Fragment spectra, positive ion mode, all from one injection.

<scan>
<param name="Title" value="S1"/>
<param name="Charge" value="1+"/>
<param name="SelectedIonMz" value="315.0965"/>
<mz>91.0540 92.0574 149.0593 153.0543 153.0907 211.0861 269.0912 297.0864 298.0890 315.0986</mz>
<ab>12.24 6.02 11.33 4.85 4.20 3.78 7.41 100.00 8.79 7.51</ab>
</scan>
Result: Main product ions: 297.0864 C16H13N2O4+, 269.0912 C15H13N2O3+, 153.0543 C8H9O3+, 149.0593 C9H9O2+, 91.0540 C7H7+. Likely formula C16H14N2O5 ([M+H]+, ion C16H15N2O5+). RT 445 s.

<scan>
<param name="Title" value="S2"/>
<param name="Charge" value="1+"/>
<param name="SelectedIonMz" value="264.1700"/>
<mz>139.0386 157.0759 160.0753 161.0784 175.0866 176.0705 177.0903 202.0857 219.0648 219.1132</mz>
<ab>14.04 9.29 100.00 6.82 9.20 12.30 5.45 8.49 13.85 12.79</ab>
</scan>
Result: Fragments: 219.1132 C12H15N2O2+, 176.0705 C10H10NO2+, 175.0866 C10H11N2O+, 160.0753 C10H10NO+. Composition C14H22N3O2+; not identified further. RT 421 s.

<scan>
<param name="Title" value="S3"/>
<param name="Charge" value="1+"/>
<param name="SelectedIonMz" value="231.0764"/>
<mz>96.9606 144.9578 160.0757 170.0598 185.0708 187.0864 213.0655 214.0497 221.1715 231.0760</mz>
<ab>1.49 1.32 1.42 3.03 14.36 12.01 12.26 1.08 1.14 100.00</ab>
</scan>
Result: Main product ions: 213.0655 C12H9N2O2+, 187.0864 C11H11N2O+, 185.0708 C11H9N2O+, 170.0598 C11H8NO+. Likely formula C12H10N2O3 ([M+H]+, ion C12H11N2O3+). RT 336 s.
Structure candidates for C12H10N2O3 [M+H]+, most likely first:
O=C1NC(C(=O)O)Cc2c[nH]c3cccc1c23 (0.09)
O=C(O)c1cc2c([nH]1)C(=O)C=C1NCC3CC123 (0.06)
O=C1NC(C(=O)O)Cc2c1[nH]c1ccccc21 (0.05)
something else (0.80)

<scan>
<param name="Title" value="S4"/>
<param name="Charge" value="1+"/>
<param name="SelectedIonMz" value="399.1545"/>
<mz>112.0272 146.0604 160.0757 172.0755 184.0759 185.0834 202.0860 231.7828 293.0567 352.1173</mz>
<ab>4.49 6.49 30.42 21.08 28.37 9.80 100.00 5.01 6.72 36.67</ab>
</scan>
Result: Peaks explained: 352.1173 C20H18NO5+, 202.0860 C12H12NO2+. Tentative composition C21H23N2O6+. RT 379 s.

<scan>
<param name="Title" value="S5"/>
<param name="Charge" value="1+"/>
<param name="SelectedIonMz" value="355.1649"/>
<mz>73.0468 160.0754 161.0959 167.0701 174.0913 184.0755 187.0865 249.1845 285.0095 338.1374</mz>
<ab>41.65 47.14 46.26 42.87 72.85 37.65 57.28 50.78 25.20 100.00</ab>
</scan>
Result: Fragments: 338.1374 C20H20NO4+, 187.0865 C11H11N2O+, 174.0913 C11H12NO+, 167.0701 C9H11O3+, 161.0959 C11H13O+, 160.0754 C10H10NO+. Level 4: C20H23N2O4+. RT 385 s.

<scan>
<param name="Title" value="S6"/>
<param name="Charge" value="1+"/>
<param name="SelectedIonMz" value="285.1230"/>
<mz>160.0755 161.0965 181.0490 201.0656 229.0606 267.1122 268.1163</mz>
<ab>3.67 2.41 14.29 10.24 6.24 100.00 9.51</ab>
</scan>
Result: Assigned ions: 267.1122 C16H15N2O2+, 229.0606 C12H9N2O3+, 201.0656 C11H9N2O2+. Likely formula C16H16N2O3 ([M+H]+, ion C16H17N2O3+). RT 448 s.

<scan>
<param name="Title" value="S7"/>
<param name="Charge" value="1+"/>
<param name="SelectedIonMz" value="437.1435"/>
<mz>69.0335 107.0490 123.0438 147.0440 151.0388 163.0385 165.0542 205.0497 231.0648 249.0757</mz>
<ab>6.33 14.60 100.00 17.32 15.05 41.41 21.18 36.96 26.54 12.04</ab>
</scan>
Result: Fragment formulas: 231.0648 C13H11O4+, 205.0497 C11H9O4+, 165.0542 C9H9O3+, 163.0385 C9H7O3+, 147.0440 C9H7O2+, 123.0438 C7H7O2+. Likely formula C21H24O10 ([M+H]+, ion C21H25O10+). Class: Flavonoids. RT 463 s.
Structure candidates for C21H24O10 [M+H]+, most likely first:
CC1OC(c2c(O)cc(O)c3c2OC(c2ccc(O)c(O)c2)C(O)C3)C(O)C(O)C1O (0.18)
CC1OC(c2c(O)cc3c(c2O)CC(O)C(c2ccc(O)c(O)c2)O3)C(O)C(O)C1O (0.10)
something else (0.72)

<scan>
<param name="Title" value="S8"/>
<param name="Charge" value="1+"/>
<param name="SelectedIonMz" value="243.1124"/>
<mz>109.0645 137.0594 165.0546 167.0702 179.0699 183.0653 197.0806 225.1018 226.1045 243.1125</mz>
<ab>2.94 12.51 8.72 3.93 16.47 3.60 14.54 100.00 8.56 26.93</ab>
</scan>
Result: Main product ions: 225.1018 C14H13N2O+, 137.0594 C8H9O2+. Likely formula C14H14N2O2 ([M+H]+, ion C14H15N2O2+). RT 368 s.
Structure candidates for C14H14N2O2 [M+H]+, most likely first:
nixylic acid, Cc1cccc(Nc2ncccc2C(=O)O)c1C (0.10)
something else (0.90)

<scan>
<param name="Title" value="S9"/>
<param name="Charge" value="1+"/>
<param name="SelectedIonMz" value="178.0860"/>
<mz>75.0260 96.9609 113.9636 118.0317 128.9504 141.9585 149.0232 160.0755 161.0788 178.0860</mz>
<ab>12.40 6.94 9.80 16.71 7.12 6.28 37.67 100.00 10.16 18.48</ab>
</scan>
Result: Likely formula C10H11NO2 ([M+H]+, ion C10H12NO2+). RT 376 s.
Structure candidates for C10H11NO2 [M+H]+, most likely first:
5-Hydroxytryptophol, OCCc1c[nH]c2ccc(O)cc12 (0.06)
3-hydroxy-2,3-dimethylisoindol-1-one, CN1C(=O)c2ccccc2C1(C)O (0.03)
3-hydroxy-2-methyl-3,4-dihydroisoquinolin-1-one, CN1C(=O)c2ccccc2CC1O (0.03)
something else (0.88)

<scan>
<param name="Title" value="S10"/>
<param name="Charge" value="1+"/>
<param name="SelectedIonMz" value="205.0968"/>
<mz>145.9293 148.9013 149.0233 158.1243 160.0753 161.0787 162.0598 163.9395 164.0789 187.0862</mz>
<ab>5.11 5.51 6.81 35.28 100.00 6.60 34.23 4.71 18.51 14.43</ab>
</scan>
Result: Main product ions: 187.0862 C11H11N2O+, 160.0753 C10H10NO+. Composition C11H13N2O2+; not identified further. RT 411 s.

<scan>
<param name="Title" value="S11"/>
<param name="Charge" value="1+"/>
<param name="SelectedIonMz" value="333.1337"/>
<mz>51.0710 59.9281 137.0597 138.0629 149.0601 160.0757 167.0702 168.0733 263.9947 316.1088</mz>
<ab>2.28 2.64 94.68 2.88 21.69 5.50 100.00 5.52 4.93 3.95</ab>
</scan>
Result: Fragments: 167.0702 C9H11O3+, 149.0601 C9H9O2+, 137.0597 C8H9O2+. Composition C18H21O6+; not identified further. RT 339 s.

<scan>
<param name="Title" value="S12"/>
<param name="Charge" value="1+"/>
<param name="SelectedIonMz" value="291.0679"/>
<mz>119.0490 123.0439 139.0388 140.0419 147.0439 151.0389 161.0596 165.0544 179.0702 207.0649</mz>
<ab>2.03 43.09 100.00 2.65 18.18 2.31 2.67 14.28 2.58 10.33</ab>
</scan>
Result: Level 4: C15H14O4S | [M+H]+. RT 454 s.

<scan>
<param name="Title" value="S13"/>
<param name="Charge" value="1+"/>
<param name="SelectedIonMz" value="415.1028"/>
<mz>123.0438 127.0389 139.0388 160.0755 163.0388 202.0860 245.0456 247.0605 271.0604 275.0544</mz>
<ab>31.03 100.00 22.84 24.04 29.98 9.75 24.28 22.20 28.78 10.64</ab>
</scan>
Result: Assigned ions: 271.0604 C15H11O5+, 247.0605 C13H11O5+, 163.0388 C9H7O3+, 139.0388 C7H7O3+, 127.0389 C6H7O3+, 123.0438 C7H7O2+. Likely formula C21H18O9 ([M+H]+, ion C21H19O9+). RT 427 s.
Structure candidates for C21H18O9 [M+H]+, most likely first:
Prodelphinidin B6, Oc1cc(O)c(C2c3c(O)cc(O)cc3OC(c3ccc(O)c(O)c3)C2O)c(O)c1 (0.47)
Oc1cc(O)cc(OC2c3c(O)cc(O)cc3OC(c3ccc(O)c(O)c3)C2O)c1 (0.11)
Oc1cc(O)c(C2c3ccc(O)c(O)c3OC(c3ccc(O)c(O)c3)C2O)c(O)c1 (0.05)
O=C1CC(=O)C2C(=O)C1C(c1ccc(O)c(O)c1)C(O)C2c1c(O)cc(O)cc1O (0.04)
something else (0.33)

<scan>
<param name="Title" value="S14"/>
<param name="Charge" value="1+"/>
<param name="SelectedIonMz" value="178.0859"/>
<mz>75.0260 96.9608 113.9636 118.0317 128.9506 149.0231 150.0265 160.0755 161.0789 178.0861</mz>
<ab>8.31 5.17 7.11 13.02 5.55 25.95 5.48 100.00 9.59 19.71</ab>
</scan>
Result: Likely formula C10H11NO2 ([M+H]+, ion C10H12NO2+). RT 329 s.
Structure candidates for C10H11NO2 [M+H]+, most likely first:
5-Hydroxytryptophol, OCCc1c[nH]c2ccc(O)cc12 (0.06)
3-hydroxy-2,3-dimethylisoindol-1-one, CN1C(=O)c2ccccc2C1(C)O (0.03)
3-hydroxy-2-methyl-3,4-dihydroisoquinolin-1-one, CN1C(=O)c2ccccc2CC1O (0.03)
something else (0.88)

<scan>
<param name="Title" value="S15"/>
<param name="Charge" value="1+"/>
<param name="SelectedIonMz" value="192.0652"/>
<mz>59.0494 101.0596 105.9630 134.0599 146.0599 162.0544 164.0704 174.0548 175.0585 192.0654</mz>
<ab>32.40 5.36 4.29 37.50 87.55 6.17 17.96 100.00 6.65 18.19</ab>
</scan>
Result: Fragment formulas: 174.0548 C10H8NO2+, 146.0599 C9H8NO+. Likely formula C10H9NO3 ([M+H]+, ion C10H10NO3+). RT 342 s.

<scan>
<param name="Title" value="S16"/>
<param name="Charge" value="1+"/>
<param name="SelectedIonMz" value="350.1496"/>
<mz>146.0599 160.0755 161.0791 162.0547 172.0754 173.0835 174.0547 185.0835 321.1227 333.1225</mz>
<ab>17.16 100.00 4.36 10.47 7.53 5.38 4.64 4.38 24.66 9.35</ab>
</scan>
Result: Tentative composition C20H20N3O3+. RT 438 s.

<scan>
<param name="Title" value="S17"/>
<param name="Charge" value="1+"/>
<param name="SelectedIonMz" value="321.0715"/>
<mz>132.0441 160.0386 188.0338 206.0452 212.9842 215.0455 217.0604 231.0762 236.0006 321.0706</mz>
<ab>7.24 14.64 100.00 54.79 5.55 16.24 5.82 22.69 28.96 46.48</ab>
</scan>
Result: Peaks explained: 231.0762 C12H11N2O3+, 215.0455 C11H7N2O3+, 206.0452 C10H8NO4+, 188.0338 C10H6NO3+. Likely formula C14H12N2O7 ([M+H]+, ion C14H13N2O7+). Class: Carboxylic acids and derivatives. RT 306 s.
Structure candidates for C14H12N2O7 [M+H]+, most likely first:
O=C(O)CC(NC(=O)c1cc(=O)[nH]c2c(O)cccc12)C(=O)O (in silico) (0.15)
something else (0.85)

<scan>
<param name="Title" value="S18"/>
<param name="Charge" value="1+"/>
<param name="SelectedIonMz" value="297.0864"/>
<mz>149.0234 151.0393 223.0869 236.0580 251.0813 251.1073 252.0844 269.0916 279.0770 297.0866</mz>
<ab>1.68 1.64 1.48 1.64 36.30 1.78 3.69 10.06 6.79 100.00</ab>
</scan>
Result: Main product ions: 269.0916 C15H13N2O3+, 251.0813 C15H11N2O2+. Composition C16H13N2O4+; not identified further. RT 437 s.

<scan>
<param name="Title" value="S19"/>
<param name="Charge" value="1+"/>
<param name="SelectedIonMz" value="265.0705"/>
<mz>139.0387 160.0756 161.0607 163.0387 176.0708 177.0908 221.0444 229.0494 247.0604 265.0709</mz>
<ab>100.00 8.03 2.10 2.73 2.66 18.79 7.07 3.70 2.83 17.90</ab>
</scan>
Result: Fragments: 221.0444 C11H9O5+, 177.0908 C11H13O2+, 139.0387 C7H7O3+. Likely formula C13H12O6 ([M+H]+, ion C13H13O6+). RT 397 s.

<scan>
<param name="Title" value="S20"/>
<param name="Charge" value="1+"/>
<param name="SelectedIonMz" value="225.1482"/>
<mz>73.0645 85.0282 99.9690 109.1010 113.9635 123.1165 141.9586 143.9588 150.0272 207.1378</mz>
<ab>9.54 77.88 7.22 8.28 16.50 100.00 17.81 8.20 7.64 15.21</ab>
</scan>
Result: Fragments: 207.1378 C13H19O2+, 123.1165 C9H15+, 109.1010 C8H13+, 85.0282 C4H5O2+, 73.0645 C4H9O+. Composition C13H21O3+; not identified further. RT 465 s.

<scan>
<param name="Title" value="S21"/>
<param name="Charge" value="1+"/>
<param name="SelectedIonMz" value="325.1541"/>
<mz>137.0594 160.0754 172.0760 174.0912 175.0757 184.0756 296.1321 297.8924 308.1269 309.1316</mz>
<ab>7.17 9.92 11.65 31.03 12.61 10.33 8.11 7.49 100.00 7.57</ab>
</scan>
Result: Assigned ions: 308.1269 C19H18NO3+, 175.0757 C11H11O2+, 174.0912 C11H12NO+. Composition C19H21N2O3+; not identified further. RT 348 s.

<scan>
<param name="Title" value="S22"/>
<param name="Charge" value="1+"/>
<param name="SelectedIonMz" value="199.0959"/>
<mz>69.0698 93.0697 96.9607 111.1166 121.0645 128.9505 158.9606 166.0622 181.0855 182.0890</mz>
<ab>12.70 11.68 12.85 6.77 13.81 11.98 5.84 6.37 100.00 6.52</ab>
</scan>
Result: Fragment formulas: 181.0855 C10H13O3+, 121.0645 C8H9O+, 111.1166 C8H15+, 93.0697 C7H9+, 69.0698 C5H9+. Likely formula C10H14O4 ([M+H]+, ion C10H15O4+). RT 384 s.

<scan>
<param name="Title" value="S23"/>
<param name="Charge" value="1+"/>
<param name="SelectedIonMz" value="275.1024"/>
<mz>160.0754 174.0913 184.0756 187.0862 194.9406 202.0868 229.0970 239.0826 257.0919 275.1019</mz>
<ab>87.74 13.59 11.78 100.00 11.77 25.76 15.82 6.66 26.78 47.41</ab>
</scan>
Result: Assigned ions: 257.0919 C14H13N2O3+, 187.0862 C11H11N2O+, 160.0754 C10H10NO+. Tentative composition C14H15N2O4+. RT 398 s.
Structure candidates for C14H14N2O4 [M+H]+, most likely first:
CC(=O)NC(Cc1c[nH]c2ccccc(=O)c12)C(=O)O (0.11)
something else (0.89)

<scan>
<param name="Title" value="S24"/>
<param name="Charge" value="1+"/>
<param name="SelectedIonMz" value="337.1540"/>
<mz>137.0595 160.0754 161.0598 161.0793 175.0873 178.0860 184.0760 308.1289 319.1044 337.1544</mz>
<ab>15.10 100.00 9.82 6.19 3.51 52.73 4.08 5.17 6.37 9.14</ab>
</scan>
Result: Main product ions: 178.0860 C10H12NO2+, 160.0754 C10H10NO+, 137.0595 C8H9O2+. Composition C20H21N2O3+; not identified further. RT 445 s.

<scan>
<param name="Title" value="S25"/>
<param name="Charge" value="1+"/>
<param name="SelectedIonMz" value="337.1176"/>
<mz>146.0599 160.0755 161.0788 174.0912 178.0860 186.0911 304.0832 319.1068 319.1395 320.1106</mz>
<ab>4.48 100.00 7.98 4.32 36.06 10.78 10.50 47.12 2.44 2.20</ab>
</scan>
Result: Fragment formulas: 319.1068 C19H15N2O3+, 160.0755 C10H10NO+. Likely formula C19H16N2O4 ([M+H]+, ion C19H17N2O4+). RT 434 s.
Structure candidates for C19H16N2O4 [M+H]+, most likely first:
COc1ccc2c(c1)c(C=C1OC(=O)c3c1cc(C)[nH]c3=O)cn2C (0.11)
something else (0.89)

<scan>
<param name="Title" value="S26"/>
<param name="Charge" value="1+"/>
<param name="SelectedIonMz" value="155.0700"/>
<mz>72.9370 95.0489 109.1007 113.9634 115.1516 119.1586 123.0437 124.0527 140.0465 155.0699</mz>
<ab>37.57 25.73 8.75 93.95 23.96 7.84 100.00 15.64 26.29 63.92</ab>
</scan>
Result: Main product ions: 123.0437 C7H7O2+, 95.0489 C6H7O+. Composition C8H11O3+; not identified further. Class: Phenols. May be an in-source fragment. RT 441 s.

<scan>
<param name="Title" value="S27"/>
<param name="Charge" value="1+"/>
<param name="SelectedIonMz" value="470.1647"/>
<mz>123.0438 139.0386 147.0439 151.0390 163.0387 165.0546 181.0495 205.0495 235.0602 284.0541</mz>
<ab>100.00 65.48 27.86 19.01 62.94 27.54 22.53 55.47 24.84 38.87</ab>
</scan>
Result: Assigned ions: 163.0387 C9H7O3+, 139.0386 C7H7O3+, 123.0438 C7H7O2+. Likely formula C21H24O11 ([M+NH4]+, ion C21H28NO11+). Class: Flavonoids. RT 367 s.

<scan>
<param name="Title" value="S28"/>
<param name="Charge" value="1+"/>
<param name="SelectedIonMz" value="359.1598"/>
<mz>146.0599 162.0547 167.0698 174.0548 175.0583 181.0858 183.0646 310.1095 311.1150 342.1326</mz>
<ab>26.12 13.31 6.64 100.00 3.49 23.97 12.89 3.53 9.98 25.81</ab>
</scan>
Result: Fragment formulas: 342.1326 C19H20NO5+, 183.0646 C9H11O4+, 181.0858 C10H13O3+, 174.0548 C10H8NO2+, 162.0547 C9H8NO2+, 146.0599 C9H8NO+. Composition C19H23N2O5+; not identified further. RT 317 s.

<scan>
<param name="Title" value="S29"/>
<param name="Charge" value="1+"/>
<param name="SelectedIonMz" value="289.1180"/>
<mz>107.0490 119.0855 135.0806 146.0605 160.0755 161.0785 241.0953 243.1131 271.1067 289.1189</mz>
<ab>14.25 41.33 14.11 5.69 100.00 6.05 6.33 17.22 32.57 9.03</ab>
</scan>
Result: Fragments: 271.1067 C15H15N2O3+, 243.1131 C14H15N2O2+, 160.0755 C10H10NO+, 135.0806 C9H11O+, 119.0855 C9H11+, 107.0490 C7H7O+. Likely formula C15H16N2O4 ([M+H]+, ion C15H17N2O4+). RT 348 s.
Structure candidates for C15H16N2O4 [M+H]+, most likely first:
Apaziquone, Cn1c(C=CCO)c(CO)c2c1C(=O)C=C(N1CC1)C2=O (0.19)
O=C(O)C1CCC(=O)N1CCc1c[nH]c2ccc(O)cc12 (in silico) (0.11)
something else (0.70)

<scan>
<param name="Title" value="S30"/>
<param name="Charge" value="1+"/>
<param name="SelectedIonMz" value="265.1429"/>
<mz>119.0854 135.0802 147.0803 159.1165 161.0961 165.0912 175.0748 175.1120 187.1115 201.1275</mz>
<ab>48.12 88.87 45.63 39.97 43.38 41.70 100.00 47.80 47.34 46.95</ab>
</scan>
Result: Fragment formulas: 201.1275 C14H17O+, 187.1115 C13H15O+, 175.1120 C12H15O+, 175.0748 C11H11O2+, 135.0802 C9H11O+, 119.0854 C9H11+. Composition C15H21O4+; not identified further. RT 457 s.

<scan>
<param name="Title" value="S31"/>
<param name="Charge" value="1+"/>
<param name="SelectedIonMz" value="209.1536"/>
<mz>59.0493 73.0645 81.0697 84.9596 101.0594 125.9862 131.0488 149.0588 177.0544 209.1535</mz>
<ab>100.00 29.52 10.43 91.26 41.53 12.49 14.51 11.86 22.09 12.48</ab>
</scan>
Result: Main product ions: 101.0594 C5H9O2+, 59.0493 C3H7O+. Composition C13H21O2+; not identified further. RT 390 s.

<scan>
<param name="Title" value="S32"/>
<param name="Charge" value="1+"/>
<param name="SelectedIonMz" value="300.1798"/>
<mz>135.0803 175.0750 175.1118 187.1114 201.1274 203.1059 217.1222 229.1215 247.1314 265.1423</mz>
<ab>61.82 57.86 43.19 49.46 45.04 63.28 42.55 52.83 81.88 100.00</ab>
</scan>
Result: Main product ions: 265.1423 C15H21O4+, 247.1314 C15H19O3+, 203.1059 C13H15O2+, 135.0803 C9H11O+. Likely formula C15H22O5 ([M+NH4]+, ion C15H26NO5+). RT 457 s.

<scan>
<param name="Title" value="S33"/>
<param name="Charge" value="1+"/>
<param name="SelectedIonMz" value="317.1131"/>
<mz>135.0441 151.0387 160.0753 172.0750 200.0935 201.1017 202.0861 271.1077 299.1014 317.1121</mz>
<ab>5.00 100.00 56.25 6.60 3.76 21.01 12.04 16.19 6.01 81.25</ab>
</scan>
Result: Best formula C16H16N2O5 as [M+H]+; not identified further. RT 379 s.

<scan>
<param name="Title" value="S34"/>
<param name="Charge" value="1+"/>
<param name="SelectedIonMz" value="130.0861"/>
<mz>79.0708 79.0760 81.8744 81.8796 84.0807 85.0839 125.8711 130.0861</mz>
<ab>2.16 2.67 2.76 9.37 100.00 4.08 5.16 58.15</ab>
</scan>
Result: Likely formula C6H11NO2 ([M+H]+, ion C6H12NO2+). Class: Carboxylic acids and derivatives. RT 431 s.

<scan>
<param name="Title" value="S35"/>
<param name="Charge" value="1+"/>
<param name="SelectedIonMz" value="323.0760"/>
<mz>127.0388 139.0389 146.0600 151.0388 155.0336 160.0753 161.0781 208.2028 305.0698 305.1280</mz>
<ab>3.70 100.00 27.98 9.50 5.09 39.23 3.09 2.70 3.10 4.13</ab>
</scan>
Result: Main product ions: 155.0336 C7H7O4+, 151.0388 C8H7O3+, 139.0389 C7H7O3+. Likely formula C15H14O8 ([M+H]+, ion C15H15O8+). RT 365 s.
Structure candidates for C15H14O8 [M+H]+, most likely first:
Leucodelphinidin, Oc1cc(O)c2c(c1)OC(c1cc(O)c(O)c(O)c1)C(O)C2O (0.38)
O=C(O)CC1OC(=O)C=C1C1Oc2cc(O)cc(O)c2CC1O (0.11)
Oc1cc(O)c(C2Oc3cc(O)cc(O)c3C(O)C2O)c(O)c1 (0.07)
O=C1C=C(C2Oc3cc(O)cc(O)c3CC2O)CC(C(=O)O)O1 (0.05)
something else (0.39)

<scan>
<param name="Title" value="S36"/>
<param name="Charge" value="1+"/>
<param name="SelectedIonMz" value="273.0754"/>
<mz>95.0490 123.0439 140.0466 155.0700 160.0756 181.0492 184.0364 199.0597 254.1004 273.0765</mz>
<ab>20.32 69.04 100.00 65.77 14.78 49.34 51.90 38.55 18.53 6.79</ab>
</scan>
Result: Composition C15H13O5+; not identified further. RT 453 s.
Structure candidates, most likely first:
epicatechin, Oc1cc(O)c2c(c1)OC(c1ccc(O)c(O)c1)C(O)C2 as [M+H-H2O]+ (0.11)
Oc1ccc2c(c1)OCC1c3c(O)cc(O)cc3OC21 as [M+H]+ (in silico) (0.05)
something else (0.84)

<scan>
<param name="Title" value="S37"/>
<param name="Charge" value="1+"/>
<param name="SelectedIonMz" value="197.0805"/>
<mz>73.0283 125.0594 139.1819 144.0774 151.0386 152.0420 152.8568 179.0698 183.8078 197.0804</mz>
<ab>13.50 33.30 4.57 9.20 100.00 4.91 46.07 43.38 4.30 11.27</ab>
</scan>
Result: Fragment formulas: 179.0698 C10H11O3+, 151.0386 C8H7O3+, 125.0594 C7H9O2+, 73.0283 C3H5O2+. Likely formula C10H12O4 ([M+H]+, ion C10H13O4+). RT 411 s.
Structure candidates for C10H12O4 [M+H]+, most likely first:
beta-Hydroxypropiovanillone, COc1cc(C(=O)CCO)ccc1O (0.34)
Ethyl vanillate, CCOC(=O)c1ccc(O)c(OC)c1 (0.07)
2,4'-dihydroxy-3'-methoxypropiophenone, COc1cc(C(=O)C(C)O)ccc1O (0.03)
something else (0.56)

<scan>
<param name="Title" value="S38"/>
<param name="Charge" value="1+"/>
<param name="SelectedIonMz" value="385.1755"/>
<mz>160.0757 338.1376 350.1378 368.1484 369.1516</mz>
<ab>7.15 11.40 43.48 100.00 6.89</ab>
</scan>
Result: Fragment formulas: 368.1484 C21H22NO5+, 350.1378 C21H20NO4+, 338.1376 C20H20NO4+, 160.0757 C10H10NO+. Composition C21H25N2O5+; not identified further. RT 365 s.

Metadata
The study covers: Aspergillaceae sp., Meruliaceae sp.
Mass spectrometer: Q Exactive Plus
Run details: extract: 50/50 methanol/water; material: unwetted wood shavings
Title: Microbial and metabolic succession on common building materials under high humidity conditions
Keywords: metabolomics, built environment, wood
Repository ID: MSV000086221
